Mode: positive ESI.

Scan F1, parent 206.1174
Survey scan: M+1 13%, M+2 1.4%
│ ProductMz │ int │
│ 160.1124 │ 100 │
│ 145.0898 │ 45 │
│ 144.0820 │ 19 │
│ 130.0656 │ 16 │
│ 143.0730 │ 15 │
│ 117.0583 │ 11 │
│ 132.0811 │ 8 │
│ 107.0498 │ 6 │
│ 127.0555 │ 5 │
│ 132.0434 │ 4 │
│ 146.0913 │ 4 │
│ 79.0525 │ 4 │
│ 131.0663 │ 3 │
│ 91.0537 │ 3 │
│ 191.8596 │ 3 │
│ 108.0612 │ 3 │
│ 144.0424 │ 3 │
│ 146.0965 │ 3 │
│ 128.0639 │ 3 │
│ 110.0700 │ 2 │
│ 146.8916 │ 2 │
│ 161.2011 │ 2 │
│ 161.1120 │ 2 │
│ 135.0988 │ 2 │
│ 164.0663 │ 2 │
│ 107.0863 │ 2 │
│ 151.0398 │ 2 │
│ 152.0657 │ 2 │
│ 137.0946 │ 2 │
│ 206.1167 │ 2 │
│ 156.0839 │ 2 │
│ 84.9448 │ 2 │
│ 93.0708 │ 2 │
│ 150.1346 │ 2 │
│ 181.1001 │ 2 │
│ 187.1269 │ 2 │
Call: Likely formula C12H15NO2 ([M+H]+, ion C12H16NO2+). Retention time: 7.0 min. CE 15.
Peak assignments: 206.1167 = C12H16NO2+ precursor; 160.1124 = C11H14N+ (loss of CH2O2); 144.0820 = C10H10N+ (loss of C2H6O2); 132.0811 = C9H10N+ (loss of C3H6O2); 132.0434 = C8H6NO+ (loss of C4H10O); 130.0656 = C9H8N+ (loss of C3H8O2); 127.0555 = C10H7+ (loss of C2H9NO2); 107.0498 = C7H7O+ (loss of C5H9NO)

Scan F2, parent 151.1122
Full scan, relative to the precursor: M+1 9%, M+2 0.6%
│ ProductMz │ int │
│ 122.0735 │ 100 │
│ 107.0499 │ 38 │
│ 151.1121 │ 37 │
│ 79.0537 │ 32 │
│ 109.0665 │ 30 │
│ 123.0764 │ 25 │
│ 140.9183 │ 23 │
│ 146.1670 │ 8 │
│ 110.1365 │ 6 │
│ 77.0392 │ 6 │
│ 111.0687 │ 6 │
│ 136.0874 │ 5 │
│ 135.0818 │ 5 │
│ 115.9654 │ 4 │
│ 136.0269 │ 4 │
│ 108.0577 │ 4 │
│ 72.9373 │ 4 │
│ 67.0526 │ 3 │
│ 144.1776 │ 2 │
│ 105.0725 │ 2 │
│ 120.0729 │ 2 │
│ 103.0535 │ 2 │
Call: Composition C10H15O+; not identified further. Retention time: 7.2 min. CE 15.
Peak assignments: 151.1121 = C10H15O+ precursor; 135.0818 = C9H11O+ (loss of CH4); 107.0499 = C7H7O+ (loss of C3H8); 79.0537 = C6H7+ (loss of C4H8O); 77.0392 = C6H5+ (loss of C4H10O)

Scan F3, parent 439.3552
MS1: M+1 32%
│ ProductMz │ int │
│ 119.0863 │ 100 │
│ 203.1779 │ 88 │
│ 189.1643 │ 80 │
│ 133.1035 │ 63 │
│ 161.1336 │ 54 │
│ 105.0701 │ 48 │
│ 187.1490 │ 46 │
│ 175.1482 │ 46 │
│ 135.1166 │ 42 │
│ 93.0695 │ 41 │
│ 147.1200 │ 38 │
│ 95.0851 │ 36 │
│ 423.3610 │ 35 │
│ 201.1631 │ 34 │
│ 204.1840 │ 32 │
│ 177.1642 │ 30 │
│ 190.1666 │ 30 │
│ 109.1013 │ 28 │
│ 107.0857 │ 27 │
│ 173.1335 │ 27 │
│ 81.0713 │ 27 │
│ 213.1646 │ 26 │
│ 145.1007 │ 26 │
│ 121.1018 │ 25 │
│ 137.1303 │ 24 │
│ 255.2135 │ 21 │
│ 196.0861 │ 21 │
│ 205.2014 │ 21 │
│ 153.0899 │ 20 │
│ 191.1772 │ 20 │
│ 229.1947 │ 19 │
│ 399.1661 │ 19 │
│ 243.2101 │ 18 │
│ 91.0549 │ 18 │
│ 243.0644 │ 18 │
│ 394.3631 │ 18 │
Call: Tentative composition C30H47O2+. Retention time: 7.3 min. CE 15.
Peak assignments: 243.2101 = C18H27+ (loss of C12H20O2); 229.1947 = C17H25+; 213.1646 = C16H21+; 203.1779 = C15H23+; 201.1631 = C15H21+; 189.1643 = C14H21+; 187.1490 = C14H19+; 177.1642 = C13H21+; 175.1482 = C13H19+; 173.1335 = C13H17+; 161.1336 = C12H17+; 153.0899 = C9H13O2+; 145.1007 = C11H13+; 135.1166 = C10H15+; 121.1018 = C9H13+; 119.0863 = C9H11+; 109.1013 = C8H13+; 107.0857 = C8H11+; 105.0701 = C8H9+; 95.0851 = C7H11+; 93.0695 = C7H9+; 91.0549 = C7H7+; 81.0713 = C6H9+

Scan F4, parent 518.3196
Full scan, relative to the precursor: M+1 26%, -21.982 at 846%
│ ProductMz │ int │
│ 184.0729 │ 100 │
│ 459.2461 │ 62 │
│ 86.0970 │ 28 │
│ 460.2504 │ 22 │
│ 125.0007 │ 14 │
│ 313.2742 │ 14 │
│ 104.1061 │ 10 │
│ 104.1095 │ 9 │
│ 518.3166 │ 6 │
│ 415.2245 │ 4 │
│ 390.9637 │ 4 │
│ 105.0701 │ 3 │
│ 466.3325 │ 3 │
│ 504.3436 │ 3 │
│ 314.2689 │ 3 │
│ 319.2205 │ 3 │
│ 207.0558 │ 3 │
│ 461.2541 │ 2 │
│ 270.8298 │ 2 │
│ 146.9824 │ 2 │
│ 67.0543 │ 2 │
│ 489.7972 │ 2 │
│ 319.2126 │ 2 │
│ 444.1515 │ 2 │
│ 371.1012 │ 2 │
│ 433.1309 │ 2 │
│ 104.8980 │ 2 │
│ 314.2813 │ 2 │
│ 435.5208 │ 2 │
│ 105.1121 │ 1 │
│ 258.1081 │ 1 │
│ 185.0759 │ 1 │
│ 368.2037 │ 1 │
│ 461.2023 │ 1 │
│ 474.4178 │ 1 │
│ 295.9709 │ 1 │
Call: Composition C24H50NNaO7P+; not identified further. Retention time: 8.7 min. CE 15.
Peak assignments: 518.3166 = C24H50NNaO7P+ precursor; 459.2461 = C21H41NaO7P+ (loss of C3H9N); 415.2245 = C19H37NaO6P+ (loss of C5H13NO); 313.2742 = C19H37O3+; 104.1061 = C5H14NO+; 86.0970 = C5H12N+

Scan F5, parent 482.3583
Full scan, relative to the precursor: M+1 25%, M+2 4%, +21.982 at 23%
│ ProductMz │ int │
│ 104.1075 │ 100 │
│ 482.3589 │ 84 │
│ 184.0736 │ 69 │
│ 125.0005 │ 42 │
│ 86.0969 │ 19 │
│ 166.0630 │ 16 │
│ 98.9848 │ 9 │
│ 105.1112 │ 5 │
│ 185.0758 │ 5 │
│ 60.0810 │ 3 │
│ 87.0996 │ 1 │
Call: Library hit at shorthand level: LPC O-16:0 | C24H52NO6P | [M+H]+. Branching and the place of the chain on the backbone are not determined. (ether lysophosphatidylcholine). Retention time: 8.8 min. CE 15.
Peak assignments: 482.3589 = C24H53NO6P+ precursor; 184.0736 = C5H15NO4P+; 166.0630 = C5H13NO3P+; 125.0005 = C2H6O4P+; 104.1075 = C5H14NO+; 98.9848 = H4O4P+; 86.0969 = C5H12N+

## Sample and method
Acquired on: Waters SYNAPT G2-S
